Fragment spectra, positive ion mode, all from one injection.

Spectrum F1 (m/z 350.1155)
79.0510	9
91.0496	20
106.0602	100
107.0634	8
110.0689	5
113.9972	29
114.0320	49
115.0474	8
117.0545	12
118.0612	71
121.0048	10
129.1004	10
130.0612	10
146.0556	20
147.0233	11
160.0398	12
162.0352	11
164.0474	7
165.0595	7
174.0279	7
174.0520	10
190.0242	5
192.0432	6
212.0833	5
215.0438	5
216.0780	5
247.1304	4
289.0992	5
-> Peaks explained: 146.0556 C4H8N3O3+, 118.0612 C3H8N3O2+, 117.0545 C5H9O3+, 91.0496 C2H7N2O2+. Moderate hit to Ampicillin, CC1(C)SC2C(N=C(O)C(N)c3ccccc3)C(=O)N2C1C(=O)O; C16H19N3O4S as [M+H]+. The formula is firmer than the structure. Belongs to Organoheterocyclic compounds / Lactams. Retention 180 s.

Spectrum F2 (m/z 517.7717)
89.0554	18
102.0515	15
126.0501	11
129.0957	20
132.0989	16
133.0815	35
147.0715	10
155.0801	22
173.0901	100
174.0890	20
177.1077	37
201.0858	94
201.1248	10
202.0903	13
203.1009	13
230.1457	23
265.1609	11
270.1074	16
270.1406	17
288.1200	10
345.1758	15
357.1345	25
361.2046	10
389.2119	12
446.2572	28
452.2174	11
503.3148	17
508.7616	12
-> No annotation. Retention 190 s.

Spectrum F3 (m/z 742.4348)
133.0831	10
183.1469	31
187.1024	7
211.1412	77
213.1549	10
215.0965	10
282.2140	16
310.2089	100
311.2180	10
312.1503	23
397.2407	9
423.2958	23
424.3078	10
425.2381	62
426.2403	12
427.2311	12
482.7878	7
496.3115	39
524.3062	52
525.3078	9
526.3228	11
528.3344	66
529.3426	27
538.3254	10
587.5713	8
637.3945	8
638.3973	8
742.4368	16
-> Fragment formulas: 282.2140 C10H28N5O4+, 211.1412 C6H19N4O4+. C34H60N7O11+; most likely C34H59N7O11 as [M+H]+. No structure assigned. Retention 197 s.

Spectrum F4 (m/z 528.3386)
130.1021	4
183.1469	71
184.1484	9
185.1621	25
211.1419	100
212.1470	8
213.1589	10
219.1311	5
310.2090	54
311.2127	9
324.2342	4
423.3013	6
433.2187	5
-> C25H46N5O7+; most likely C25H45N5O7 as [M+H]+. No structure assigned. Class: Polypeptides. Retention 202 s.

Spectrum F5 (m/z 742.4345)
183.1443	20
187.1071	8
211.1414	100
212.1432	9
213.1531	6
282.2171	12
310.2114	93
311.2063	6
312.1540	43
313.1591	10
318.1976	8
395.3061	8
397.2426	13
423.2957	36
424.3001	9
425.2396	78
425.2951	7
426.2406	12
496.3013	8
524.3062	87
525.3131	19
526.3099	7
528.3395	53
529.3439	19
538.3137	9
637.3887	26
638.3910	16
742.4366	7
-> Fragment formulas: 637.3887 C31H53N6O8+, 310.2114 C16H28N3O3+. C34H60N7O11+; most likely C34H59N7O11 as [M+H]+. No structure assigned. Retention 208 s.

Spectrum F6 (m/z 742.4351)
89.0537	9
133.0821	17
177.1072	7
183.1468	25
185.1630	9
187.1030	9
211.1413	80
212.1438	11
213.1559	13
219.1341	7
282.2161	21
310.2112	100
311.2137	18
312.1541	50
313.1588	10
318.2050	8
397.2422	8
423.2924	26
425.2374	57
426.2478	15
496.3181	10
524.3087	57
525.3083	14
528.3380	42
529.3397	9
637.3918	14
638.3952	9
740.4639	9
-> Fragment formulas: 310.2112 C16H28N3O3+, 211.1413 C6H19N4O4+. C34H60N7O11+; most likely C34H59N7O11 as [M+H]+. No structure assigned. Retention 217 s.

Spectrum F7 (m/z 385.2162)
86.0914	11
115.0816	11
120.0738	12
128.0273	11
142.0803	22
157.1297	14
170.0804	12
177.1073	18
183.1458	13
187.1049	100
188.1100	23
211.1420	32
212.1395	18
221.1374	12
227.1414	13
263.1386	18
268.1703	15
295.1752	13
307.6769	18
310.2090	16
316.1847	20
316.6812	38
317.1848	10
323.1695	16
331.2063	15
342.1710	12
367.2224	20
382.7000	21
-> Not annotated. Retention 222 s.

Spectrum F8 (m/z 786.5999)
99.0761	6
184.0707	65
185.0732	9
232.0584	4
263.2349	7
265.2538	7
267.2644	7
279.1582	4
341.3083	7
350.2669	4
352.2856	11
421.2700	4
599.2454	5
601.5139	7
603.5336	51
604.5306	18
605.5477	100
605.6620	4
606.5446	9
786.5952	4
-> Fragments: 605.5477 C39H73O4+, 604.5306 C38H70NO4+, 603.5336 C39H71O4+, 352.2856 C21H38NO3+. Lipid: PC 36:2 (C44H84NO8P, [M+H]+). Retention 372 s.

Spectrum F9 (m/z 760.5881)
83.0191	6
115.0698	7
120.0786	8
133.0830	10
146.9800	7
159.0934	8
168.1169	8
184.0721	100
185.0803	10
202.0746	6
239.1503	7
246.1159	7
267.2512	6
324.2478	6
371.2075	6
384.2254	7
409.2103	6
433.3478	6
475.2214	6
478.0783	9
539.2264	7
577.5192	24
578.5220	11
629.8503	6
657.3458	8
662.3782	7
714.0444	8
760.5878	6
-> Peaks explained: 577.5192 C37H69O4+, 185.0803 C9H13O4+. [M+H]+ of PC 34:1, C42H82NO8P. Retention 376 s.

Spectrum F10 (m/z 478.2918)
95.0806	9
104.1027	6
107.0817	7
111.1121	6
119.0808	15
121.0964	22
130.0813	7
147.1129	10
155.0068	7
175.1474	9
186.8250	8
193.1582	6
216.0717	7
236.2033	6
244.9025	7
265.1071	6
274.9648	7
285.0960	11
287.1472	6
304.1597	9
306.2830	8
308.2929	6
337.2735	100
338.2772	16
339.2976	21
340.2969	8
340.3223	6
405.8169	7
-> Lipid: LPE 18:2 (C23H44NO7P, [M+H]+). Retention 382 s.

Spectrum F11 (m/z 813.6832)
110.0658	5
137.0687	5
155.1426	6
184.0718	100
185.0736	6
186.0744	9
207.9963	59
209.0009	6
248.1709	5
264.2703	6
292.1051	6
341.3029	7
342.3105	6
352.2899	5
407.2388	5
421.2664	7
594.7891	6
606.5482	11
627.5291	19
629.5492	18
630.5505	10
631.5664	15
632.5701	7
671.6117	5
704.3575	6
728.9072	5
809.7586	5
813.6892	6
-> Assigned ions: 341.3029 C21H41O3+, 264.2703 C18H34N+, 155.1426 C10H19O+. SM 42:2;O2, C47H93N2O6P, [M+H]+; sphingomyelin by its class-specific fragments. Retention 382 s.

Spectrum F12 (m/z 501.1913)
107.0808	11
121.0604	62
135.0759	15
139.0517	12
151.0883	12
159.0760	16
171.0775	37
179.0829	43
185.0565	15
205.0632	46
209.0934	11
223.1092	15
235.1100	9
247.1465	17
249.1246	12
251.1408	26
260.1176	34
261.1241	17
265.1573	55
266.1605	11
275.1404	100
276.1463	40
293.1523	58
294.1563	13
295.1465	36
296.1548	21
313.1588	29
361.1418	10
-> Main product ions: 275.1404 C20H19O+, 251.1408 C18H19O+, 205.0632 C15H9O+, 185.0565 C10H8F3+. Level 2: Fluticasone propionate | C25H31F3O5S | [M+H]+ | CCC(=O)OC1(C(=O)SCF)C(C)CC2C3CC(F)C4=CC(=O)C=CC4(C)C3(F)C(O)CC21C. (Lipids and lipid-like molecules / Steroids and steroid derivatives). Retention 393 s.

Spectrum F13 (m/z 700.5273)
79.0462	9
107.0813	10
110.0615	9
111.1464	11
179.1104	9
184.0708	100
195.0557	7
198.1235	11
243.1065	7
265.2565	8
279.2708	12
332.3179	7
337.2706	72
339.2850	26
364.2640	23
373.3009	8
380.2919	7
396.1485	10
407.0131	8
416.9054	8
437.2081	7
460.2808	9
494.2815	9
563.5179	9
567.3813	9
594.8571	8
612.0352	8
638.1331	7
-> Fragment formulas: 364.2640 C25H34NO+, 337.2706 C21H37O3+, 198.1235 C7H21NO3P+. Ion formula probably C39H75NO7P+. Class: Glycerophospholipids. Retention 398 s.

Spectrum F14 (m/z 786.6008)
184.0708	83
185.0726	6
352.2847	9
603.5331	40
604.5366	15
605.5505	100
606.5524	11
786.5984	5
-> Fragment formulas: 605.5505 C39H73O4+, 603.5331 C39H71O4+, 352.2847 C21H38NO3+. phosphatidylcholine; PC 36:2; C44H84NO8P; [M+H]+. Retention 404 s.

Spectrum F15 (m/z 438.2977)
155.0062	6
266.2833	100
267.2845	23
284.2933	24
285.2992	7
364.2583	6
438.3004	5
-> C21H45NO6P+; most likely C21H44NO6P as [M+H]+. No structure assigned. Retention 410 s.

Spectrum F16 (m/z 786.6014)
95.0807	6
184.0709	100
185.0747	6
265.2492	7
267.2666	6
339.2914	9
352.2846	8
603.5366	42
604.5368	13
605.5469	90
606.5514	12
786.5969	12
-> Peaks explained: 605.5469 C39H73O4+, 603.5366 C39H71O4+. phosphatidylcholine; PC 36:2; C44H84NO8P; [M+H]+. Sum composition; the individual chains are not resolved. Retention 413 s.

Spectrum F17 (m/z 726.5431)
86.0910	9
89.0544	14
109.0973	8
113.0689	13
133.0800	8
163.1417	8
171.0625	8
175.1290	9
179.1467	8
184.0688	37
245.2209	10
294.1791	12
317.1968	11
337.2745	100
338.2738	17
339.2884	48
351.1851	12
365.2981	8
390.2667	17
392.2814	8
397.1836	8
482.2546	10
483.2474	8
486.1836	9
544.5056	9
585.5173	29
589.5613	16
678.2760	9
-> Ion formula C41H77NO7P+; adduct and structure open. Class: Glycerophospholipids. Retention 414 s.

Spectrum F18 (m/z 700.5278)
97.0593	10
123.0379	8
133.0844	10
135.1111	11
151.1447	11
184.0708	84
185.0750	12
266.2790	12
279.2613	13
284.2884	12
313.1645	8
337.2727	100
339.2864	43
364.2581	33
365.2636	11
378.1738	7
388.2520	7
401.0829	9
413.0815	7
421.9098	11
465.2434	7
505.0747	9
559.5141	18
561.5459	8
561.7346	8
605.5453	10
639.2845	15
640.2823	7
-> Assigned ions: 605.5453 C39H73O4+, 364.2581 C18H39NO4P+, 339.2864 C21H39O3+, 337.2727 C21H37O3+. Ion formula C39H75NO7P+; adduct and structure open. Class: Glycerophospholipids. Retention 428 s.

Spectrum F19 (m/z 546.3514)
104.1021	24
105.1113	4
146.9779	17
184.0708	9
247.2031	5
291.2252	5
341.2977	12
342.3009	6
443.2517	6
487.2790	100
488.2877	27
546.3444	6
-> Tentative: LPC 18:0 (C26H54NO7P, [M+Na]+). Retention 441 s.

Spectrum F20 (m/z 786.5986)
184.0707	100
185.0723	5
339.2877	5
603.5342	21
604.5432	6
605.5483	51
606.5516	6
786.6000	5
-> Peaks explained: 605.5483 C39H73O4+, 603.5342 C39H71O4+, 339.2877 C21H39O3+. Lipid: PC 36:2 (C44H84NO8P, [M+H]+). Retention 445 s.

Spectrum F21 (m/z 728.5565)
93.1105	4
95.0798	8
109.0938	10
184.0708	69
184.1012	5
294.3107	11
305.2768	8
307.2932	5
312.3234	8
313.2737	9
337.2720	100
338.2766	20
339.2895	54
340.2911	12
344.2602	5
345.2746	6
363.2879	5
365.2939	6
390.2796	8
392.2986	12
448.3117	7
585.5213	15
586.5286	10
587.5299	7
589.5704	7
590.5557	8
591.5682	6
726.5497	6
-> Assigned ions: 339.2895 C21H39O3+, 337.2720 C21H37O3+. Ion formula C41H79NO7P+; adduct and structure open. Class: Glycerophospholipids. Retention 449 s.

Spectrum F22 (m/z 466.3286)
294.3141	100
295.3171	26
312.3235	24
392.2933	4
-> Main product ions: 312.3235 C20H42NO+, 294.3141 C20H40N+. C23H49NO6P+; most likely C23H48NO6P as [M+H]+. No structure assigned. Class: Glycerophospholipids. Retention 452 s.
Structure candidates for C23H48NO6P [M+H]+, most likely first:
- CCCCCCCCC=CCCCCCCCCNCCOP(=O)(O)OCC(O)CO (in silico), p=9%
- something else, p=91%

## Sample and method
Organism: Homo sapiens
MS platform: maXis
Material: sputum
Clinical group: cystic fibrosis
Extract: ethyl acetate and methanol
Method: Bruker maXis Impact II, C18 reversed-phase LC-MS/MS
Study: Longitudinal CF Sputum Samples
Keywords: Cystic Fibrosis
Repository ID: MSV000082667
